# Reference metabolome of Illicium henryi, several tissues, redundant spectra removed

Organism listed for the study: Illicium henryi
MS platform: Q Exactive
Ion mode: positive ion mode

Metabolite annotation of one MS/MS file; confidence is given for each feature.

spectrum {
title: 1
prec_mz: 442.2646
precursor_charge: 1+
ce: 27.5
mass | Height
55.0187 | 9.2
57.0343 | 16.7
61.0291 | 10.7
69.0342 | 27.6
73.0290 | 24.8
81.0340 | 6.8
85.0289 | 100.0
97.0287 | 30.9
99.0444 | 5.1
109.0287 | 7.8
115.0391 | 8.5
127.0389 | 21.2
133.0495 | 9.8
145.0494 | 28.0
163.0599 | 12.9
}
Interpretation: Neutral formula C19H36O10 ([M+NH4]+); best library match 2-octoxy-6-[[(2S,3R,4S,5R)-3,4,5-trihydroxyoxan-2-yl]oxymethyl]oxane-3,4,5-triol, SMILES CCCCCCCCOC1OC(COC2OCC(O)C(O)C2O)C(O)C(O)C1O. A positional isomer or stereoisomer could give the same spectrum.
Annotated peaks: 55.0187 C3H3O+ | 57.0343 C3H5O+ | 61.0291 C2H5O2+ | 69.0342 C4H5O+ | 73.0290 C3H5O2+ | 81.0340 C5H5O+ | 85.0289 C4H5O2+ | 97.0287 C5H5O2+ | 99.0444 C5H7O2+ | 109.0287 C6H5O2+ | 115.0391 C5H7O3+ | 127.0389 C6H7O3+ | 133.0495 C5H9O4+ | 145.0494 C6H9O4+ | 163.0599 C6H11O5+

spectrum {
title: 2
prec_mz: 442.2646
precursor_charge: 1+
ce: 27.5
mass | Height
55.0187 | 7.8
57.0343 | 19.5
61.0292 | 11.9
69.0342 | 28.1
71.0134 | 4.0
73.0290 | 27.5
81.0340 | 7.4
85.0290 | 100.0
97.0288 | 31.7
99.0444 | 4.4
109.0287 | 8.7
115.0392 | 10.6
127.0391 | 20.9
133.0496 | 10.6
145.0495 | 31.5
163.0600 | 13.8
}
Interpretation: 2-octoxy-6-[[(2S,3R,4S,5R)-3,4,5-trihydroxyoxan-2-yl]oxymethyl]oxane-3,4,5-triol, C19H36O10, [M+NH4]+, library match (level 2). SMILES CCCCCCCCOC1OC(COC2OCC(O)C(O)C2O)C(O)C(O)C1O No standard was run, so an isomer is possible. Belongs to Lipids and lipid-like molecules / Fatty Acyls.
Annotated peaks: 55.0187 C3H3O+ | 57.0343 C3H5O+ | 61.0292 C2H5O2+ | 69.0342 C4H5O+ | 73.0290 C3H5O2+ | 81.0340 C5H5O+ | 85.0290 C4H5O2+ | 97.0288 C5H5O2+ | 99.0444 C5H7O2+ | 109.0287 C6H5O2+ | 115.0392 C5H7O3+ | 127.0391 C6H7O3+ | 133.0496 C5H9O4+ | 145.0495 C6H9O4+ | 163.0600 C6H11O5+

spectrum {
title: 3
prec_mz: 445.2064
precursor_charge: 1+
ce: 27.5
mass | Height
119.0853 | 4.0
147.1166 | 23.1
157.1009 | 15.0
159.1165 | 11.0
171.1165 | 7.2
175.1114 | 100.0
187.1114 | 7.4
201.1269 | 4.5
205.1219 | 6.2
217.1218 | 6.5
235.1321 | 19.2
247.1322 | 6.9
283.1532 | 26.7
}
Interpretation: C21H33O10+; most likely C21H32O10 as [M+H]+. No structure assigned.
Annotated peaks: 119.0853 C9H11+ | 147.1166 C11H15+ | 157.1009 C12H13+ | 159.1165 C12H15+ | 171.1165 C13H15+ | 175.1114 C12H15O+ | 187.1114 C13H15O+ | 201.1269 C14H17O+ | 205.1219 C13H17O2+ | 217.1218 C14H17O2+

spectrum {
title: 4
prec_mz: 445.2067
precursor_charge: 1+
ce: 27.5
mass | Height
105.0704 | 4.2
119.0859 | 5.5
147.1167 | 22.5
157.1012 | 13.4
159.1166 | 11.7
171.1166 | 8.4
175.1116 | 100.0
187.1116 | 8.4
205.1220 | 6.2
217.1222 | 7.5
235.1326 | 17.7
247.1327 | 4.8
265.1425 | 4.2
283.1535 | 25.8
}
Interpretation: C21H33O10+; most likely C21H32O10 as [M+H]+. No structure assigned.
Annotated peaks: 105.0704 C8H9+ | 119.0859 C9H11+ | 147.1167 C11H15+ | 157.1012 C12H13+ | 159.1166 C12H15+ | 171.1166 C13H15+ | 175.1116 C12H15O+ | 187.1116 C13H15O+ | 205.1220 C13H17O2+ | 217.1222 C14H17O2+ | 235.1326 C14H19O3+ | 247.1327 C15H19O3+ | 283.1535 C15H23O5+

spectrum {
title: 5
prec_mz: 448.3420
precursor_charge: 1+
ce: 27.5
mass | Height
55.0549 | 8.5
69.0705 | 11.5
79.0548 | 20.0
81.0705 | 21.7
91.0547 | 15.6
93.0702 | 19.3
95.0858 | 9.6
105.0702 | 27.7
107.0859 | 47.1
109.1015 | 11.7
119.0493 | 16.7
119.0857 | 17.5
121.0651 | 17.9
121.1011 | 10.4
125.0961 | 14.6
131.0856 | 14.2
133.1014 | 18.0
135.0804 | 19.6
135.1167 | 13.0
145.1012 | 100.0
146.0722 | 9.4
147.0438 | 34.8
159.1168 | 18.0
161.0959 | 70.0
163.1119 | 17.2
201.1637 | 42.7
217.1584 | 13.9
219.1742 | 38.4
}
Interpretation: Composition C27H46NO4+; not identified further.
Annotated peaks: 55.0549 C4H7+ | 69.0705 C5H9+ | 79.0548 C6H7+ | 81.0705 C6H9+ | 91.0547 C7H7+ | 93.0702 C7H9+ | 95.0858 C7H11+ | 105.0702 C8H9+ | 107.0859 C8H11+ | 109.1015 C8H13+ | 119.0493 C8H7O+ | 119.0857 C9H11+ | 121.0651 C8H9O+ | 121.1011 C9H13+ | 125.0961 C8H13O+ | 131.0856 C10H11+ | 133.1014 C10H13+ | 135.0804 C9H11O+ | 135.1167 C10H15+ | 145.1012 C11H13+ | 147.0438 C9H7O2+ | 159.1168 C12H15+ | 161.0959 C11H13O+ | 163.1119 C11H15O+ | 201.1637 C15H21+ | 217.1584 C15H21O+ | 219.1742 C15H23O+

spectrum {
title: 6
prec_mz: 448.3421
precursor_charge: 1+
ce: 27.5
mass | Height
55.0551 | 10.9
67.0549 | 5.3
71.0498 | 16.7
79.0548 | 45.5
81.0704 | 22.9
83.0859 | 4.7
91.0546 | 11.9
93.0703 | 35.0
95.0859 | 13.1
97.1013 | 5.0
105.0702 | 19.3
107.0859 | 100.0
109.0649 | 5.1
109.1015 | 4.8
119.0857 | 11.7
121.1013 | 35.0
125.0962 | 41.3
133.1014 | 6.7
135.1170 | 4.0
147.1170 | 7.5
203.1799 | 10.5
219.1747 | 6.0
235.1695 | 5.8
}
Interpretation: Composition C27H46NO4+; not identified further.
Annotated peaks: 55.0551 C4H7+ | 67.0549 C5H7+ | 71.0498 C4H7O+ | 79.0548 C6H7+ | 81.0704 C6H9+ | 83.0859 C6H11+ | 91.0546 C7H7+ | 93.0703 C7H9+ | 95.0859 C7H11+ | 97.1013 C7H13+ | 105.0702 C8H9+ | 107.0859 C8H11+ | 109.0649 C7H9O+ | 109.1015 C8H13+ | 119.0857 C9H11+ | 121.1013 C9H13+ | 125.0962 C8H13O+ | 133.1014 C10H13+ | 135.1170 C10H15+ | 147.1170 C11H15+ | 203.1799 C15H23+ | 219.1747 C15H23O+ | 235.1695 C15H23O2+

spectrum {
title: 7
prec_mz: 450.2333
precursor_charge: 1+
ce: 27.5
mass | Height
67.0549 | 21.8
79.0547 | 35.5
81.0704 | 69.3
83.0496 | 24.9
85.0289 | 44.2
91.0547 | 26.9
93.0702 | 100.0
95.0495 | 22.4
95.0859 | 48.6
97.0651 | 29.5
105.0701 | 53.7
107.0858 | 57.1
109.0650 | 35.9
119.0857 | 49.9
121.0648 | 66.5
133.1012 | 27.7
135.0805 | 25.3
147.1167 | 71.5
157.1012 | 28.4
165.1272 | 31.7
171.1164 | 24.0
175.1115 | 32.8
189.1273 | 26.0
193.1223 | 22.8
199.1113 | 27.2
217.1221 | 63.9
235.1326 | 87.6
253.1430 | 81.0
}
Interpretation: C20H36NO10+; most likely C20H32O10 as [M+NH4]+. No structure assigned.
Annotated peaks: 67.0549 C5H7+ | 79.0547 C6H7+ | 81.0704 C6H9+ | 83.0496 C5H7O+ | 85.0289 C4H5O2+ | 91.0547 C7H7+ | 93.0702 C7H9+ | 95.0495 C6H7O+ | 95.0859 C7H11+ | 97.0651 C6H9O+ | 105.0701 C8H9+ | 107.0858 C8H11+ | 109.0650 C7H9O+ | 119.0857 C9H11+ | 121.0648 C8H9O+ | 133.1012 C10H13+ | 135.0805 C9H11O+ | 147.1167 C11H15+ | 157.1012 C12H13+ | 165.1272 C11H17O+ | 171.1164 C13H15+ | 175.1115 C12H15O+ | 189.1273 C13H17O+ | 193.1223 C12H17O2+ | 199.1113 C14H15O+ | 217.1221 C14H17O2+ | 235.1326 C14H19O3+ | 253.1430 C14H21O4+

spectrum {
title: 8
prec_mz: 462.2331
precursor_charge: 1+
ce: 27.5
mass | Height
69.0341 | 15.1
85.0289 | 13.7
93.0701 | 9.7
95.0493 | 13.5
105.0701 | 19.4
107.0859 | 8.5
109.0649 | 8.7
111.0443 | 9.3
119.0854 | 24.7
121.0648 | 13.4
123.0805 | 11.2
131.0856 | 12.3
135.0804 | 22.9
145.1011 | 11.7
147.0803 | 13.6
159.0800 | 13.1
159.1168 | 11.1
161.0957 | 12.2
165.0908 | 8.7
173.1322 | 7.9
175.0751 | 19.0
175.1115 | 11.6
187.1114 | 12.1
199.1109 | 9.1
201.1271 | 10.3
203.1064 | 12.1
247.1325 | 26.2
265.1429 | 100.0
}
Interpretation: C21H36NO10+; most likely C21H32O10 as [M+NH4]+. No structure assigned. Likely class: Prenol lipids.
Possible structures for C21H32O10 [M+NH4]+ (probability): dihydrophaseic acid 4-O-glucoside, CC(C=CC1(O)C2(C)COC1(C)CC(OC1OC(CO)C(O)C(O)C1O)C2)=CC(=O)O: 0.26 | CC1C2(OC3OC(CO)C(O)C(O)C3O)CC34CC(=O)OC3(CC(O)C4C)C1(C)CO2: 0.05 | none of these: 0.69
Annotated peaks: 69.0341 C4H5O+ | 85.0289 C4H5O2+ | 93.0701 C7H9+ | 95.0493 C6H7O+ | 105.0701 C8H9+ | 107.0859 C8H11+ | 109.0649 C7H9O+ | 111.0443 C6H7O2+ | 119.0854 C9H11+ | 121.0648 C8H9O+ | 123.0805 C8H11O+ | 131.0856 C10H11+ | 135.0804 C9H11O+ | 145.1011 C11H13+ | 147.0803 C10H11O+ | 159.0800 C11H11O+ | 159.1168 C12H15+ | 161.0957 C11H13O+ | 165.0908 C10H13O2+ | 173.1322 C13H17+ | 175.0751 C11H11O2+ | 175.1115 C12H15O+ | 187.1114 C13H15O+ | 201.1271 C14H17O+ | 203.1064 C13H15O2+ | 247.1325 C15H19O3+ | 265.1429 C15H21O4+
